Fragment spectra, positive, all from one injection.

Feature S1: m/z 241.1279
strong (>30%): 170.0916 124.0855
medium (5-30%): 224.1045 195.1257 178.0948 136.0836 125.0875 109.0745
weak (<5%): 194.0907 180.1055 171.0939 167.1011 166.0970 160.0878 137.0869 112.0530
C10H17N4O3+; most likely C10H16N4O3 as [M+H]+. No structure assigned. Class: Peptidomimetics. RT 21 s.
Candidates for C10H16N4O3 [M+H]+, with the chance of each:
- Balenine, Cn1cnc(CC(NC(=O)CCN)C(=O)O)c1 (0.05)
- Anserine, Cn1cncc1CC(NC(=O)CCN)C(=O)O (0.05)
- 2-(3-aminopropanoylamino)-3-(4H-imidazol-4-yl)butanoic acid, CC(C1C=NC=N1)C(NC(=O)CCN)C(=O)O (0.05)
- something else (0.85)
Fragment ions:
- 170.0916 C7H12N3O2+
- 124.0855 C6H10N3+
- 109.0745 C6H9N2+

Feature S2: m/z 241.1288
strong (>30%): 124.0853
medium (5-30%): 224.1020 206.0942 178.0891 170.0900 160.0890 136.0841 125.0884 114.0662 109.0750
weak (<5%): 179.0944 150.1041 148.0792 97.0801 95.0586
C10H17N4O3+; most likely C10H16N4O3 as [M+H]+. No structure assigned. Class: Peptidomimetics. RT 115 s.
Candidates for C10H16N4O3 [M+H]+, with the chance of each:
- Balenine, Cn1cnc(CC(NC(=O)CCN)C(=O)O)c1 (0.06)
- Anserine, Cn1cncc1CC(NC(=O)CCN)C(=O)O (0.06)
- 2-(3-aminopropanoylamino)-3-(4H-imidazol-4-yl)butanoic acid, CC(C1C=NC=N1)C(NC(=O)CCN)C(=O)O (0.05)
- something else (0.83)
Fragment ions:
- 224.1020 C10H14N3O3+
- 124.0853 C6H10N3+
- 114.0662 C4H8N3O+
- 109.0750 C6H9N2+

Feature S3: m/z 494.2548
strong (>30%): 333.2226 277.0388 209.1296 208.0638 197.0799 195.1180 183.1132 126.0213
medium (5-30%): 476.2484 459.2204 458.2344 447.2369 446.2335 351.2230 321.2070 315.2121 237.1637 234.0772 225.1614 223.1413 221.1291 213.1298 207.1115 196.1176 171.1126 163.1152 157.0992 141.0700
Composition C26H40NO6S+; not identified further. Class: Steroids and steroid derivatives. RT 173 s.
Fragment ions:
- 476.2484 C26H38NO5S+
- 459.2204 C26H35O5S+
- 458.2344 C26H36NO4S+
- 446.2335 C25H36NO4S+
- 237.1637 C18H21+
- 225.1614 C17H21+
- 213.1298 C12H21OS+
- 208.0638 C7H14NO4S+
- 197.0799 C10H13O4+
- 196.1176 C7H18NO5+
- 195.1180 C12H19S+
- 163.1152 C8H19OS+
- 141.0700 C11H9+
- 126.0213 C2H8NO3S+

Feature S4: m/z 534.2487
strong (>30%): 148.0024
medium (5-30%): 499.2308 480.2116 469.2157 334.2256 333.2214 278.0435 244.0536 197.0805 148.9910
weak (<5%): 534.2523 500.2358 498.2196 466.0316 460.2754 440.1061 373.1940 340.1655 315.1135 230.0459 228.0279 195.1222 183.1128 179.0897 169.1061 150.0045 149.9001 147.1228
Composition C26H41NNaO7S+; not identified further. Class: Steroids and steroid derivatives. Another ion of the same compound would help confirm this. RT 173 s.
Fragment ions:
- 534.2523 C26H41NNaO7S+ (precursor)
- 197.0805 C10H13O4+
- 195.1222 C8H19O5+
- 148.9910 C4H5O4S+

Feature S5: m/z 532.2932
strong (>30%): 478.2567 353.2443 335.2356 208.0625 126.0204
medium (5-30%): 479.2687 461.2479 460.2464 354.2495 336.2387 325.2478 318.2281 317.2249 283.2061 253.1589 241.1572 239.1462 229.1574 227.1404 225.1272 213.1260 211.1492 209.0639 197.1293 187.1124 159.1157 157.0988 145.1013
Level 3: related to the [M+H]+ ion of a known compound, CC(CCC(=O)NCCS(=O)(=O)O)C1C(O)CC2C3C(O)CC4CC(O)CCC4(C)C3CCC21C, with +O (+15.9949 Da). Formula C26H45NO8S, [M+H]+. The link is tentative. RT 184 s.
Fragment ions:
- 353.2443 C24H33O2+
- 335.2356 C24H31O+
- 241.1572 C17H21O+
- 229.1574 C16H21O+
- 227.1404 C16H19O+
- 225.1272 C16H17O+
- 211.1492 C13H23S+
- 208.0625 C7H14NO4S+
- 187.1124 C13H15O+
- 159.1157 C12H15+
- 145.1013 C11H13+
- 126.0204 C2H8NO3S+

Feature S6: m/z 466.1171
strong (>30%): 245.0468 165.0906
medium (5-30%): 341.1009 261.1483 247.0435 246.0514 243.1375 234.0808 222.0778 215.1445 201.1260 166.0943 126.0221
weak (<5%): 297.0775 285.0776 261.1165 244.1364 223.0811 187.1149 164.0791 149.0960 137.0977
C18H28NO9S2+; most likely C18H27NO9S2 as [M+H]+. No structure assigned. RT 188 s.
Candidates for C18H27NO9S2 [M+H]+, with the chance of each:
- Cc1c(C)c2c(c(C)c1OS(=O)(=O)O)CCC(C)(CCC(=O)NCCS(=O)(=O)O)O2 (in silico) (0.22)
- something else (0.78)
Fragment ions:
- 261.1483 C16H21O3+
- 245.0468 C10H13O5S+
- 243.1375 C16H19O2+
- 222.0778 C8H16NO4S+
- 215.1445 C12H23OS+
- 201.1260 C14H17O+
- 165.0906 C10H13O2+
- 126.0221 C2H8NO3S+

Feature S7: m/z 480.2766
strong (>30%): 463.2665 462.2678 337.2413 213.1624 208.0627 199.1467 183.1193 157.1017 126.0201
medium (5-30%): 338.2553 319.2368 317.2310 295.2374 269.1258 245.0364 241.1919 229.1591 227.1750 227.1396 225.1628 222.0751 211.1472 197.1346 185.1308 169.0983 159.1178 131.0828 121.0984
Composition C26H42NO5S+; not identified further. Class: Steroids and steroid derivatives. RT 189 s.
Fragment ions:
- 462.2678 C26H40NO4S+
- 337.2413 C17H37O4S+
- 229.1591 C16H21O+
- 225.1628 C17H21+
- 222.0751 C11H12NO4+
- 213.1624 C16H21+
- 211.1472 C16H19+
- 208.0627 C7H14NO4S+
- 199.1467 C15H19+
- 197.1346 C12H21S+
- 185.1308 C14H17+
- 183.1193 C11H19S+
- 157.1017 C12H13+
- 126.0201 C2H8NO3S+

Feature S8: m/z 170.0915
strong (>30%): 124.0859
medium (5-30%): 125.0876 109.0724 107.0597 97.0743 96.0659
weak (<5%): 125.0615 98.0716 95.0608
[M+H]+ of 1-Methyl-L-histidine (C7H11N3O2); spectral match. Cn1cnc(CC(N)C(=O)O)c1 Alternative with the same formula: alpha-Methylhistidine (CC(N)(Cc1c[nH]cn1)C(=O)O). Belongs to Organic acids and derivatives > Carboxylic acids and derivatives. RT 202 s.
Fragment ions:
- 124.0859 C6H10N3+
- 97.0743 C5H9N2+

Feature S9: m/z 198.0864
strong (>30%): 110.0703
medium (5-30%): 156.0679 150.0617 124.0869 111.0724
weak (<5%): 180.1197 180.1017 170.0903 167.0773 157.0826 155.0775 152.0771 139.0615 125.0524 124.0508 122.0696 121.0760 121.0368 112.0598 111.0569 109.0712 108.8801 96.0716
C8H12N3O3+; most likely C8H11N3O3 as [M+H]+. No structure assigned. Class: Carboxylic acids and derivatives. RT 206 s.
Candidates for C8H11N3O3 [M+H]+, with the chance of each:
- N-Acetylhistidine, CC(=O)NC(Cc1cnc[nH]1)C(=O)O (0.22)
- 2-acetamido-3-(1H-imidazol-2-yl)propanoic acid, CC(=O)NC(Cc1ncc[nH]1)C(=O)O (in silico) (0.12)
- something else (0.66)
Fragment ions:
- 124.0869 C6H10N3+
- 124.0508 C5H6N3O+
- 110.0703 C5H8N3+

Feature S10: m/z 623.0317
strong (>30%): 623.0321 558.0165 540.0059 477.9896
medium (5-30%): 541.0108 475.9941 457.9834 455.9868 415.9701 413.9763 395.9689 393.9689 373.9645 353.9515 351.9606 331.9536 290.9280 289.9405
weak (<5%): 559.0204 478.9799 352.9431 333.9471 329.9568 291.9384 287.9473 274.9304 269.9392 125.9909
Not annotated. RT 248 s.

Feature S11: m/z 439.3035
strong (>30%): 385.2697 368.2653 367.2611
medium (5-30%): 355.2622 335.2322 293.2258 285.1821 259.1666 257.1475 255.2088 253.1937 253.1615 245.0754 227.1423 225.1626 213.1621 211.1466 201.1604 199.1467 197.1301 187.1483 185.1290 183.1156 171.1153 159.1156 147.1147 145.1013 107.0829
C25H43O6+; most likely C25H42O6 as [M+H]+. No structure assigned. Class: Steroids and steroid derivatives. RT 301 s.
Candidates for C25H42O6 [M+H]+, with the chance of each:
- COC(=O)CCC(CO)C1CCC2C3C(O)CC4CC(O)CCC4(C)C3CC(O)C12C (in silico) (0.07)
- COC(=O)CCC(C)C1CC(O)C2C3C(O)CC4CC(O)CCC4(C)C3CC(O)C12C (0.06)
- COC(=O)C(O)CC(C)C1CC(O)C2C3C(O)CC4CC(O)CCC4(C)C3CCC12C (0.05)
- something else (0.82)
Fragment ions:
- 385.2697 C25H37O3+
- 367.2611 C25H35O2+
- 355.2622 C24H35O2+
- 293.2258 C22H29+
- 253.1615 C11H25O6+
- 227.1423 C16H19O+
- 225.1626 C17H21+
- 213.1621 C16H21+
- 211.1466 C16H19+
- 199.1467 C15H19+
- 197.1301 C15H17+
- 187.1483 C14H19+
- 183.1156 C14H15+
- 171.1153 C13H15+
- 159.1156 C12H15+
- 145.1013 C11H13+

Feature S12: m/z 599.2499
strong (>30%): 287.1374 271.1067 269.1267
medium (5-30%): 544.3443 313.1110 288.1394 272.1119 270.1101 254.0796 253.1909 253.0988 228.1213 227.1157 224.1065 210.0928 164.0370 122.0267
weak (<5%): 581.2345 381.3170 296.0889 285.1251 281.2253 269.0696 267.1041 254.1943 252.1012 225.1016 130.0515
C33H35N4O7+; most likely C33H34N4O7 as [M+H]+. No structure assigned. Class: Tetrapyrroles and derivatives. RT 301 s.
Candidates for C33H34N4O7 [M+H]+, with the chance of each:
- C=CC1=C(C)C(=Cc2[nH]c(C(=O)c3[nH]c(C=C4NC(=O)C(C)=C4C=C)c(C)c3CCC(=O)O)c(CCC(=O)O)c2C)NC1=O (0.45)
- something else (0.55)
Fragment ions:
- 313.1110 C12H17N4O6+
- 287.1374 C16H19N2O3+
- 285.1251 C21H17O+
- 281.2253 C21H29+
- 271.1067 C15H15N2O3+
- 269.1267 C16H17N2O2+
- 254.0796 C15H12NO3+
- 253.1909 C14H25N2O2+
- 253.0988 C20H13+
- 227.1157 C14H15N2O+
- 224.1065 C15H14NO+

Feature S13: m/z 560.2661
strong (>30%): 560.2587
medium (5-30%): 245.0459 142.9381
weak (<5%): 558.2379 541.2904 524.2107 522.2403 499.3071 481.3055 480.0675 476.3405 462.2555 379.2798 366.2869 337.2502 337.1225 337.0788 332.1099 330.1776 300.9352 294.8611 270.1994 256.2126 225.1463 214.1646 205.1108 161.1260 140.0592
Not annotated. RT 307 s.

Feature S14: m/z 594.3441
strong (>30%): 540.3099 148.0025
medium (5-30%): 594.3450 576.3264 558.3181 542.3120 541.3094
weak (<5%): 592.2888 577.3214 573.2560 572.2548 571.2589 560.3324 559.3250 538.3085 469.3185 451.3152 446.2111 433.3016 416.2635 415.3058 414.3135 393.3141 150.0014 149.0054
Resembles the [M+Na]+ spectrum of (((3a,7a,14a)-3,7,14-trihydroxy-24-oxocholan-24-yl)amino)ethanesulfonic acid (CC(CCC(=O)NCCS(=O)(=O)O)C1CCC2(O)C3C(O)CC4CC(O)CCC4(C)C3CCC12C, m/z 538.2809); the precursor differs by +C4H8. That gives C30H53NO7S ([M+Na]+). The formula is firmer than the structure. RT 311 s.
Fragment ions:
- 594.3450 C30H53NNaO7S+ (precursor)
- 576.3264 C30H51NNaO6S+

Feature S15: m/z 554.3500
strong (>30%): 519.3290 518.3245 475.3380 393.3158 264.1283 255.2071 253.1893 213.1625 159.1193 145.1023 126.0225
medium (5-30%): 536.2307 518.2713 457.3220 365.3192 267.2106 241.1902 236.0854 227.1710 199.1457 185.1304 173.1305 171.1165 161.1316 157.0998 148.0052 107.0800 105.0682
Composition C30H52NO6S+; not identified further. Another ion of the same compound would help confirm this. RT 311 s.
Fragment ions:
- 518.3245 C30H48NO4S+
- 475.3380 C29H47O5+
- 267.2106 C20H27+
- 213.1625 C16H21+
- 199.1457 C15H19+
- 185.1304 C14H17+
- 173.1305 C13H17+
- 171.1165 C13H15+
- 161.1316 C12H17+
- 159.1193 C9H19S+
- 157.0998 C12H13+
- 148.0052 C4H6NO3S+
- 126.0225 C2H8NO3S+
- 105.0682 C8H9+

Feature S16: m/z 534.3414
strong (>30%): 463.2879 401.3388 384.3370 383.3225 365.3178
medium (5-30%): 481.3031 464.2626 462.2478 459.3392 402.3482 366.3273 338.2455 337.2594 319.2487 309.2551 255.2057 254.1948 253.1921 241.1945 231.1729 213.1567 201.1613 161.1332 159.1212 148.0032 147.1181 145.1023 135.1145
Composition C27H52NO7S+; not identified further. Class: Steroids and steroid derivatives. RT 327 s.
Fragment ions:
- 464.2626 C22H42NO7S+
- 463.2879 C27H43O4S+
- 462.2478 C22H40NO7S+
- 319.2487 C17H35O5+
- 253.1921 C19H25+
- 241.1945 C18H25+
- 231.1729 C16H23O+
- 201.1613 C15H21+
- 161.1332 C12H17+

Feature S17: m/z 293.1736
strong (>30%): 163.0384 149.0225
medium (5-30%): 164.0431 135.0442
C17H25O4+; most likely C17H24O4 as [M+H]+. No structure assigned. Class: Benzene and substituted derivatives. RT 397 s.
Fragment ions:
- 163.0384 C9H7O3+
- 149.0225 C8H5O3+
- 135.0442 C8H7O2+

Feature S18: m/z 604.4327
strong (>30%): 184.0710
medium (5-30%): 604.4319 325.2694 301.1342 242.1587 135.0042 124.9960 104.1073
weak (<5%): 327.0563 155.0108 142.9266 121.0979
Level 3: LPC 24:2 | C32H62NO7P | [M+H]+. RT 432 s.
Fragment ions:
- 604.4319 C32H63NO7P+ (precursor)
- 104.1073 C5H14NO+

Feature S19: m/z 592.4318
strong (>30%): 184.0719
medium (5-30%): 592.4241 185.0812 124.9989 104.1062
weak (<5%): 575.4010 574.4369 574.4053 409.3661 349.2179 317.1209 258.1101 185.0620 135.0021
Lipid: LPC 23:1 (C31H62NO7P, [M+H]+). RT 436 s.
Fragment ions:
- 185.0812 C9H13O4+
- 184.0719 C5H15NO4P+
- 124.9989 C2H6O4P+
- 104.1062 C5H14NO+

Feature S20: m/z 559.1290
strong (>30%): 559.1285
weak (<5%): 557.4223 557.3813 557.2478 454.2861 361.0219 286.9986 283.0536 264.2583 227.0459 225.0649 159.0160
No annotation. RT 457 s.

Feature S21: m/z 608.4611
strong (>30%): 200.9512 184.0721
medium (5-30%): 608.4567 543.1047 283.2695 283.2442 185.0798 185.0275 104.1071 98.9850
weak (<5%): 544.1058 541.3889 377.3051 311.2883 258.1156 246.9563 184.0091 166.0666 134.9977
[M+H]+ of LPC 24:0, C32H66NO7P (rule-based lipid annotation). The spectrum gives chain length, not branching or attachment site. RT 502 s.
Fragment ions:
- 608.4567 C32H67NO7P+ (precursor)
- 185.0798 C9H13O4+
- 184.0721 C5H15NO4P+
- 104.1071 C5H14NO+
- 98.9850 H4O4P+

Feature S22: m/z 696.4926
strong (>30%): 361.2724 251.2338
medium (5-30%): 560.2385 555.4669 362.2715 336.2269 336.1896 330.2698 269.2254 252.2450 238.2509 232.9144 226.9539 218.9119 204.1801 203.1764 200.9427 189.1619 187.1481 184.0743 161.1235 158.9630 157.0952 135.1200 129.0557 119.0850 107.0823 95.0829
Composition C39H71NO7P+; not identified further. Class: Glycerophospholipids. RT 523 s.
Fragment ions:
- 361.2724 C23H37O3+
- 336.2269 C16H35NO4P+
- 336.1896 C15H31NO5P+
- 269.2254 C20H29+
- 238.2509 C16H32N+
- 189.1619 C14H21+
- 187.1481 C14H19+
- 184.0743 C12H10NO+
- 119.0850 C9H11+

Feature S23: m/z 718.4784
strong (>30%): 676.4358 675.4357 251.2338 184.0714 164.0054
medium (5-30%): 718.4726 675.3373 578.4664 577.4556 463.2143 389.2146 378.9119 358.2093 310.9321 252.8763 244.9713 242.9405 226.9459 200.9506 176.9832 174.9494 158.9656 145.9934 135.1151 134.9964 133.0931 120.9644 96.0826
Composition C39H70NNaO7P+; not identified further. Class: Glycerophospholipids. Another ion of the same compound would help confirm this. RT 524 s.
Fragment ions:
- 718.4726 C39H70NNaO7P+ (precursor)
- 675.4357 C37H65NaO7P+
- 577.4556 C37H62NaO3+
- 358.2093 C16H34NNaO4P+
- 251.2338 C15H32NaO+

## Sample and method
Source given for the study: animalia
Mass spectrometer: maXis
Preparation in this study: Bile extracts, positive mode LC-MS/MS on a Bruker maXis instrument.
Material: bile
Method: positive mode LC-MS/MS, maXis
Title: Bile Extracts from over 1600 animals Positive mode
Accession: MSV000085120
